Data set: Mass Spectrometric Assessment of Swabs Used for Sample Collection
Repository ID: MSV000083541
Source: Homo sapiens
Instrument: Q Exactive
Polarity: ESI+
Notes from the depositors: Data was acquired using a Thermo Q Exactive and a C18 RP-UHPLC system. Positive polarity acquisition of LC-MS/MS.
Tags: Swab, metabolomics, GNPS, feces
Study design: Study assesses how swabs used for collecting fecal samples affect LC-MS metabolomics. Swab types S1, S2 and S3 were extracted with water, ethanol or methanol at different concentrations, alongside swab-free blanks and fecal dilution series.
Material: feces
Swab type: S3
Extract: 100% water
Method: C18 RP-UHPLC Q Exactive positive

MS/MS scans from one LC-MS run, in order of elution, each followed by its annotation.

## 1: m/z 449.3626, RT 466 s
**Very strong [>60%]** 81.0701 [C6H9+],95.0857 [C7H11+],109.1013 [C8H13+],413.3420 [C28H45O2+ (2 H2O lost)],431.3532 [C28H47O3+ (H2O lost)]
**Strong [25-60%]** 57.0704 [C4H9+],69.0703 [C5H9+],71.0859 [C5H11+],83.0858 [C6H11+],85.1014 [C6H13+],97.1012 [C7H13+],107.0857 [C8H11+],119.0857 [C9H11+],121.1015 [C9H13+],123.1172 [C9H15+],133.1011 [C10H13+],135.1169 [C10H15+],143.0704 [C7H11O3+],177.0908 [C11H13O2+],189.1645 [C14H21+],329.3219 [C24H41+],333.3154 [C23H41O+]
What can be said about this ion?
Composition C28H49O4+; not identified further. Estimated probability 0.98.

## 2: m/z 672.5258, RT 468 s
**Very strong [>60%]** 89.0598 [C4H9O2+]
**Strong [25-60%]** 71.0859 [C5H11+],133.0859 [C6H13O3+]
**Medium [5-25%]** 57.0703 [C4H9+],59.0498 [C3H7O+],66.9974,80.9480,85.1013 [C6H13+],87.0444 [C4H7O2+],126.1652,136.9373,243.8660,421.3062
Best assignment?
Ion C34H74NO11+, likely [M+NH4]+ of C34H70O11; structure open. Estimated probability 0.97.
Ranked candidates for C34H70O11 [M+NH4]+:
  CCCCCCCCCCCCCCOCCOCCOCCOCCOCCOCCOCCOCCOCCOCCO, p=30%
  CCCCCCCCCCCCOCC(C)OCC(C)OCCOCCOCCOCCOCCOCCOCCOCCO (in silico), p=6%
  CCCCCCCCCCCOCC(C)OCC(C)OCC(C)OCCOCCOCCOCCOCCOCCOCCO, p=3%
  not listed, p=61%

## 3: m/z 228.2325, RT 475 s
**Very strong [>60%]** 228.2325 [C14H30NO+ precursor]
**Medium [5-25%]** 55.0548 [C4H7+],57.0703 [C4H9+],69.0702 [C5H9+],70.0655 [C4H8N+],83.0857 [C6H11+],84.0808 [C5H10N+]
**Weak [<5%]** 53.0158,66.9916,71.0857 [C5H11+],76.0558,81.0699 [C6H9+],85.1012 [C6H13+],95.0854 [C7H11+],97.1014 [C7H13+],102.0913 [C5H12NO+],173.1325
What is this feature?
Ion C14H30NO+, likely [M+H]+ of C14H29NO; structure open. Estimated probability 0.85.

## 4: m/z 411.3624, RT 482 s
**Very strong [>60%]** 411.3645 [C29H47O+ precursor]
**Strong [25-60%]** 81.0702 [C6H9+],95.0856 [C7H11+],147.1169 [C11H15+],175.1123 [C12H15O+]
**Medium [5-25%]** 57.0703 [C4H9+],69.0702 [C5H9+],83.0859 [C6H11+],85.1016 [C6H13+],93.0699 [C7H9+],97.1013 [C7H13+],105.0700 [C8H9+],107.0858 [C8H11+],123.1170 [C9H15+],133.0649 [C9H9O+],133.1009 [C10H13+],135.1167 [C10H15+],145.1015 [C11H13+],157.1014 [C12H13+],159.1172 [C12H15+],239.1803 [C18H23+],393.3543
Which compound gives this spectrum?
Composition C29H47O+; not identified further. Likely class: Steroids and steroid derivatives. Estimated probability 1.00.

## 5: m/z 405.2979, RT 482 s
**Very strong [>60%]** 405.2980 [C23H42NaO4+ precursor]
**Medium [5-25%]** 321.2415
**Weak [<5%]** 69.0703 [C5H9+],71.0858 [C5H11+],79.0545 [C6H7+],81.0699 [C6H9+],95.0851 [C7H11+],107.0861 [C8H11+],121.1018 [C9H13+],129.9586,135.1168 [C10H15+],259.2489,276.2759
Which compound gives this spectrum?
Ion C23H42NaO4+, likely [M+Na]+ of C23H42O4; structure open. Estimated probability 0.93.

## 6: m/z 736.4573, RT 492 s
**Very strong [>60%]** 165.0913 [C10H13O2+],179.0488,308.0911
**Strong [25-60%]** 76.0218 [C2H6NS+],162.0224 [C5H8NO3S+]
**Medium [5-25%]** 84.0441 [C4H6NO+],119.8485,130.0502 [C5H8NO3+],144.0111 [C5H6NO2S+],233.0586,317.3842,367.2505,606.8922,614.9623
**Weak [<5%]** 111.9139
Annotation?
Ion C39H66N3O8S+, likely [M+H]+ of C39H65N3O8S; structure open. Estimated probability 0.95.

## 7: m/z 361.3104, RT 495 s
**Very strong [>60%]** 57.0705 [C4H9+],69.0703 [C5H9+],71.0860 [C5H11+],81.0701 [C6H9+],83.0858 [C6H11+],95.0857 [C7H11+],107.0856 [C8H11+],109.1014 [C8H13+],121.1012 [C9H13+],133.1013 [C10H13+],147.1171 [C11H15+],161.1327 [C12H17+]
**Strong [25-60%]** 85.1014 [C6H13+],93.0701 [C7H9+],97.1015 [C7H13+],105.0698 [C8H9+],119.0855 [C9H11+],123.1171 [C9H15+],135.1169 [C10H15+],175.1482 [C13H19+],301.2893 [C22H37+ (C2H4O2 lost)],361.3104 [C24H41O2+ precursor]
What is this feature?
Tentative composition C24H41O2+. Estimated probability 0.77.

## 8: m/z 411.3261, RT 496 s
**Very strong [>60%]** 149.0965 [C10H13O+]
**Strong [25-60%]** 69.0704 [C5H9+],81.0701 [C6H9+],95.0856 [C7H11+],107.0856 [C8H11+],109.1014 [C8H13+],121.1018 [C9H13+],123.1170 [C9H15+],133.1010 [C10H13+],159.1173 [C12H15+],324.2818 [C24H36+•]
**Medium [5-25%]** 83.0859 [C6H11+],85.1014 [C6H13+],119.0855 [C9H11+],135.1173 [C10H15+],137.1327 [C10H17+],145.1015 [C11H13+],147.1175 [C11H15+],157.1010 [C12H13+],161.1332 [C12H17+],201.1654,213.1638 [C16H21+]
What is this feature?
Composition C28H43O2+; not identified further. Estimated probability 0.99.
